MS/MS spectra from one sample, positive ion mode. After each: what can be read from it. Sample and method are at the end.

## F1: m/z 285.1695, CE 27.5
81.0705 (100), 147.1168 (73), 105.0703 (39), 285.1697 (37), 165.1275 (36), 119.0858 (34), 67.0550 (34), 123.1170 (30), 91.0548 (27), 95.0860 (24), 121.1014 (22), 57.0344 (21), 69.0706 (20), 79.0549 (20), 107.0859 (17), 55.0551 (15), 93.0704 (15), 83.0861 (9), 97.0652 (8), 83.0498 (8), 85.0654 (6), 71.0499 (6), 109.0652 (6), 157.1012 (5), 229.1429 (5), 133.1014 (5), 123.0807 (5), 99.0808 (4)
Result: The ion is C15H25O5+.

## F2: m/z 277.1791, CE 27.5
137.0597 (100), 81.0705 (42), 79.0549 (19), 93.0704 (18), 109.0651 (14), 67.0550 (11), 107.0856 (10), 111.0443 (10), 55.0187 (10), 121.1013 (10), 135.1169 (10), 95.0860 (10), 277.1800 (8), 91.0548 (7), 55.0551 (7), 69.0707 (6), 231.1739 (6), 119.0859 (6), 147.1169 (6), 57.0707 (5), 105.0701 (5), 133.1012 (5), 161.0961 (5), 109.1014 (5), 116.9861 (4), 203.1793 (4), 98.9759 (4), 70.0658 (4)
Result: The ion is C17H25O3+.

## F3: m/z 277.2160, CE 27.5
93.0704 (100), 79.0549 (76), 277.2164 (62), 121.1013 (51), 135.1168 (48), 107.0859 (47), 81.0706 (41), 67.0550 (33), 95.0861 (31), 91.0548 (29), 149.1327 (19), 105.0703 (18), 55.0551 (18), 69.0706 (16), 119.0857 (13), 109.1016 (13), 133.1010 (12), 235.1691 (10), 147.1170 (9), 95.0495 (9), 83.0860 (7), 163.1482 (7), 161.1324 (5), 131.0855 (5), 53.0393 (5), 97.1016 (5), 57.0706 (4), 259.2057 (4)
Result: The ion is C18H29O2+.

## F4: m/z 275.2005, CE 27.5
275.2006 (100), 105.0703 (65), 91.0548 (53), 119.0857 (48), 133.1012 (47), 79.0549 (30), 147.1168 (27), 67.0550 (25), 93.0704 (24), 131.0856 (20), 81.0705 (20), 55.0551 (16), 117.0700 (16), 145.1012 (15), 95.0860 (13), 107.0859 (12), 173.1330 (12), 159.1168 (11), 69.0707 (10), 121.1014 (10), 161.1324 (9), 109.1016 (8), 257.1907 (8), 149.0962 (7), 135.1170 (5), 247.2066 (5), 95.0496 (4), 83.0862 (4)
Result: Fragment formulas: 147.1168 C11H15+, 133.1012 C10H13+, 119.0857 C9H11+, 105.0703 C8H9+, 91.0548 C7H7+, 79.0549 C6H7+. The ion is C18H27O2+.

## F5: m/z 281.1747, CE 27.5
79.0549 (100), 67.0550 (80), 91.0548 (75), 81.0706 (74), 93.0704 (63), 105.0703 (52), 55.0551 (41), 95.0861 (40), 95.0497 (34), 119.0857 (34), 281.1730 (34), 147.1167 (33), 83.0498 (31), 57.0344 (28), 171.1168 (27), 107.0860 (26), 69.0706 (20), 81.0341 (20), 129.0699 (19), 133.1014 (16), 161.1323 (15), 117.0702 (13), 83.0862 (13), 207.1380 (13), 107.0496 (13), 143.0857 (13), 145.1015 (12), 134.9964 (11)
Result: Fragment formulas: 91.0548 C7H7+, 79.0549 C6H7+, 67.0550 C5H7+. The ion is C16H25O4+.

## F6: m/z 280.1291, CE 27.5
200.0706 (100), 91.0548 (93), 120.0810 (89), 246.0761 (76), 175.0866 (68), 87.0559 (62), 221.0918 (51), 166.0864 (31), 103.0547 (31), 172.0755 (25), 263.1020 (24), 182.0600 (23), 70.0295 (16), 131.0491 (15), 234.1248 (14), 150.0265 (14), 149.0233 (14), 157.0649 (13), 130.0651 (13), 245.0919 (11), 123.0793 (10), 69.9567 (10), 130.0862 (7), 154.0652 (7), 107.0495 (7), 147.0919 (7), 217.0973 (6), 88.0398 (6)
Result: [M+H]+, C13H17N3O4, NC(=O)CC(N)C(=O)NC(Cc1ccccc1)C(=O)O, asparaginyl-phenylalanine [level 2]. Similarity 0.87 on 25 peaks.

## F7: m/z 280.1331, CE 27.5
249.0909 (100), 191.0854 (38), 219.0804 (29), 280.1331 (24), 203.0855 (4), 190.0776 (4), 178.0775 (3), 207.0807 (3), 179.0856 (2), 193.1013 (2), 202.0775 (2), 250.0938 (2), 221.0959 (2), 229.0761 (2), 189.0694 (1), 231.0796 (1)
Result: Main product ions: 249.0909 C17H13O2+, 219.0804 C16H11O+, 207.0807 C15H11O+, 203.0855 C16H11+, 191.0854 C15H11+, 179.0856 C14H11+. Level 2: Remerine | C18H17NO2 | [M+H]+ | CN1CCc2cc3c(c4c2C1Cc1ccccc1-4)OCO3. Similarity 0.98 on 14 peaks.

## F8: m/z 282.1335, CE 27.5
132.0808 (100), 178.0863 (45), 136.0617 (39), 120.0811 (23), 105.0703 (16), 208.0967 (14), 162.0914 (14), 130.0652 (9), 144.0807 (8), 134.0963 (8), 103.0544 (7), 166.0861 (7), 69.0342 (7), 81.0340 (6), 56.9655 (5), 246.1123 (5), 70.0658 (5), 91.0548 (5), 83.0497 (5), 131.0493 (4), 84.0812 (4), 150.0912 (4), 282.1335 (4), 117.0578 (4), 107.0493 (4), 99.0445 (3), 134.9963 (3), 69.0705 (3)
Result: Peaks explained: 178.0863 C10H12NO2+, 132.0808 C9H10N+. Likely formula C14H19NO5 ([M+H]+, ion C14H20NO5+).

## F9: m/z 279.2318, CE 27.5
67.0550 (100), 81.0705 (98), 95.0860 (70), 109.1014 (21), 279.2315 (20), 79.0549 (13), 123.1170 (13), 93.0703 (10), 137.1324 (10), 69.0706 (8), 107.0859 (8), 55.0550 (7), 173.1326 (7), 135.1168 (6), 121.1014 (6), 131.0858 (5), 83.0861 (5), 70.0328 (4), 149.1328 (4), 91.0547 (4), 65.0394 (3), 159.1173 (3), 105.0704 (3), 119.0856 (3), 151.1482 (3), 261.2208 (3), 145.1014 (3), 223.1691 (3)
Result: The ion is C18H31O2+.

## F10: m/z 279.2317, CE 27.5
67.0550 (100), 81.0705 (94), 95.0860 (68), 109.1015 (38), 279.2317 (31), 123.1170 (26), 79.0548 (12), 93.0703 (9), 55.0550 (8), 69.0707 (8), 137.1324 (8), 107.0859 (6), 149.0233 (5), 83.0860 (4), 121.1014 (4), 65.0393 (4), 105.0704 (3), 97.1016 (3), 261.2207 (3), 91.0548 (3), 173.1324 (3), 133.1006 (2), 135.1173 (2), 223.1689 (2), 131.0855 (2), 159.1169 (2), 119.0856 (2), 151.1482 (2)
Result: Fragment formulas: 81.0705 C6H9+, 67.0550 C5H7+. The ion is C18H31O2+.

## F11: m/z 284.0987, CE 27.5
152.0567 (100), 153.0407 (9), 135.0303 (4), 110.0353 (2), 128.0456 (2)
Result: Likely formula C10H13N5O5 ([M+H]+, ion C10H14N5O5+).
Candidates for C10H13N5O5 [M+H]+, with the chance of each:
Guanosine, Nc1nc2c(ncn2C2OC(CO)C(O)C2O)c(=O)[nH]1 (0.43)
none of these (0.57)

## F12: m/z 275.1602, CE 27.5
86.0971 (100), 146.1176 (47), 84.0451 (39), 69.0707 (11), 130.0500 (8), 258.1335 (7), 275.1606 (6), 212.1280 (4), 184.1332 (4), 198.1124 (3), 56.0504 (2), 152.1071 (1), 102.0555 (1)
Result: Likely formula C12H22N2O5 ([M+H]+, ion C12H23N2O5+). Class: Carboxylic acids and derivatives.
Candidates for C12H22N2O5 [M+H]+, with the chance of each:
COC(=O)C(CC(C)C)NC(=O)CCC(N)C(=O)O (in silico) (0.23)
none of these (0.77)

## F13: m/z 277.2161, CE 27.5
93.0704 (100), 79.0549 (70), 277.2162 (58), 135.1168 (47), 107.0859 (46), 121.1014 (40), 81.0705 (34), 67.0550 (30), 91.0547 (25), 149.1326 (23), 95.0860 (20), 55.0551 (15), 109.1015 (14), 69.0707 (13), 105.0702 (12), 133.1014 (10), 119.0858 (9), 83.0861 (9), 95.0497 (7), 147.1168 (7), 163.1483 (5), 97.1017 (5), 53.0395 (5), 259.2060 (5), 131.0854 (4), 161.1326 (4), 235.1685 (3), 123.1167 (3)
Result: The ion is C18H29O2+.

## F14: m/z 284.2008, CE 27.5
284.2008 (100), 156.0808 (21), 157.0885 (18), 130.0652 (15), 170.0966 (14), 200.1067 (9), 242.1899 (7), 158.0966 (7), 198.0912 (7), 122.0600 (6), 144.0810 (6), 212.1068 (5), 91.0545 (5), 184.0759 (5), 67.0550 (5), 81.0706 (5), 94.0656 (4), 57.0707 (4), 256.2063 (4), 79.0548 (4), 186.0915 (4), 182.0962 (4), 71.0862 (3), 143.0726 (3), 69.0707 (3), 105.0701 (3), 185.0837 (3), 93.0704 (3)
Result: The ion is C19H26NO+.

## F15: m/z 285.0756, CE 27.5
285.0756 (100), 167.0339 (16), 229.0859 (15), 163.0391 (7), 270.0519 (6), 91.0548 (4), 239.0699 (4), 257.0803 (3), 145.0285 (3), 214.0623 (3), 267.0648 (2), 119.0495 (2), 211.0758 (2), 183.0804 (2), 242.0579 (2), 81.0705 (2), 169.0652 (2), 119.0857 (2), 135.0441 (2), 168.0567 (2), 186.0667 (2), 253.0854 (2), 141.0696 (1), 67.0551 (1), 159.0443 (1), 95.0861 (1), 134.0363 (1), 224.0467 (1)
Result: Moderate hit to Prunetin, c1(O)cc(OC)cc2occ(-c3ccc(O)cc3)c(=O)c12; C16H12O5 as [M+H]+. The formula is firmer than the structure.

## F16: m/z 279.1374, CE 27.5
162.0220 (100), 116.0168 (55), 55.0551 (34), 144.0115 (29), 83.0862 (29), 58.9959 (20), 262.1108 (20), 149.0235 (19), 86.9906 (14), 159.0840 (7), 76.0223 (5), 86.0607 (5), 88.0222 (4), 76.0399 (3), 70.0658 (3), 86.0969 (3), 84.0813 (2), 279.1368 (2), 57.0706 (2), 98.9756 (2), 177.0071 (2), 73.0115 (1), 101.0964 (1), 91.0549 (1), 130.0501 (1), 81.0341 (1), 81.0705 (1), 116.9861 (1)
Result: The ion is C11H23N2O4S+.

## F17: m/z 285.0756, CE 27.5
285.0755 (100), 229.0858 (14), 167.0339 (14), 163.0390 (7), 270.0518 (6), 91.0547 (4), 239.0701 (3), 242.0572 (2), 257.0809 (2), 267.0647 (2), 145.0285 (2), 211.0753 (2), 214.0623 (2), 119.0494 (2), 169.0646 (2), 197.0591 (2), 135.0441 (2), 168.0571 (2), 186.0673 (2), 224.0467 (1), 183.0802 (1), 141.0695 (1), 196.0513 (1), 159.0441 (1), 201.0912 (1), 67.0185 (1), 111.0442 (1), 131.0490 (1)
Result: Level 2: Prunetin | C16H12O5 | [M+H]+ | COc1cc(O)c2c(=O)c(-c3ccc(O)cc3)coc2c1.

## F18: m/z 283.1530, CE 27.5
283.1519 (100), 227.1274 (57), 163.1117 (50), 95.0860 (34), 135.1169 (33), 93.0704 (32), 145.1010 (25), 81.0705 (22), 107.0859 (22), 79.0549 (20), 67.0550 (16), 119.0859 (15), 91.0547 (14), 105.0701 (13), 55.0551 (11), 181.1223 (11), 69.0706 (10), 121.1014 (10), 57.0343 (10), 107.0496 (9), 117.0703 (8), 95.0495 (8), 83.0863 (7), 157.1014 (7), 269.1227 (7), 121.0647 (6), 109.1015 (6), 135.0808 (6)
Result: Fragments: 227.1274 C12H19O4+, 163.1117 C11H15O+, 95.0860 C7H11+. Formula only (level 4): C15H22O5, [M+H]+.

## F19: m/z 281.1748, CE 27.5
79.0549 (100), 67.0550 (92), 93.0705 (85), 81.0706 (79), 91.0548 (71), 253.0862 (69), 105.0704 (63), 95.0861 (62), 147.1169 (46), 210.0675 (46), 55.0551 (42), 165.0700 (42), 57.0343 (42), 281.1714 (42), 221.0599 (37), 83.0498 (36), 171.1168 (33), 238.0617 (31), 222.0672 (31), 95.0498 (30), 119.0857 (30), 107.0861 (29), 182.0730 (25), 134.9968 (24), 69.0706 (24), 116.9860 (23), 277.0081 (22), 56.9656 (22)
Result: The ion is C16H25O4+.

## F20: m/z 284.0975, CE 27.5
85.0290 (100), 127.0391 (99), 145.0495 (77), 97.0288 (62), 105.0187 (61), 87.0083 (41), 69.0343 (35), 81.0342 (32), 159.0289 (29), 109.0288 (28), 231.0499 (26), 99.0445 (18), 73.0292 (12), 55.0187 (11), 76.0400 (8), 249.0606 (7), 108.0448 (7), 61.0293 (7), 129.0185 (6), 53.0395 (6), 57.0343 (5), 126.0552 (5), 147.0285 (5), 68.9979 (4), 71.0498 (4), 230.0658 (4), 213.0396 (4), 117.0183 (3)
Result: Likely formula C9H14O9 ([M+NH4]+, ion C9H18NO9+).
Candidates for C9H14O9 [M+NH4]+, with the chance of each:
O=C(O)CC(=O)OCC1OC(O)C(O)C(O)C1O (0.38)
none of these (0.62)

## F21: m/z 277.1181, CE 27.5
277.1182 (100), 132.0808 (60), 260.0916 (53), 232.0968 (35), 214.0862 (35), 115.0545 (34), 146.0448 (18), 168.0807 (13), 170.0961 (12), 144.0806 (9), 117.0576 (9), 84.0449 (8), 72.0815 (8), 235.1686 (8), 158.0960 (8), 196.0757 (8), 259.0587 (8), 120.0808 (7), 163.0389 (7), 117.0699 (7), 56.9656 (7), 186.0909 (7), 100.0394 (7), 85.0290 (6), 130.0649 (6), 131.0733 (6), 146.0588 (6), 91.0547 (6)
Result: Fragments: 260.0916 C14H14NO4+, 232.0968 C13H14NO3+, 214.0862 C13H12NO2+, 132.0808 C9H10N+. The ion is C14H17N2O4+.

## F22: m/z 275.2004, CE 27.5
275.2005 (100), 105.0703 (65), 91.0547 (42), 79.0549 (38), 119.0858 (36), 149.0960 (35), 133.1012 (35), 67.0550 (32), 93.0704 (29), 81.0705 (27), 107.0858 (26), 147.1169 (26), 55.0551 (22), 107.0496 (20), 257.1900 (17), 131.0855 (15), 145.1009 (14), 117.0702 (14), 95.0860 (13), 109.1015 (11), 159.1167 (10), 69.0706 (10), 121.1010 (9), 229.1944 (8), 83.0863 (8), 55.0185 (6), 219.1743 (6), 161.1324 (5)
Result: The ion is C18H27O2+. Class: Fatty Acyls.

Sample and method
Study organism: Hemerocallis fulva
Mass spectrometer: Q Exactive
Title: Reference metabolome of Hemerocallis fulva, several tissues, redundant spectra removed
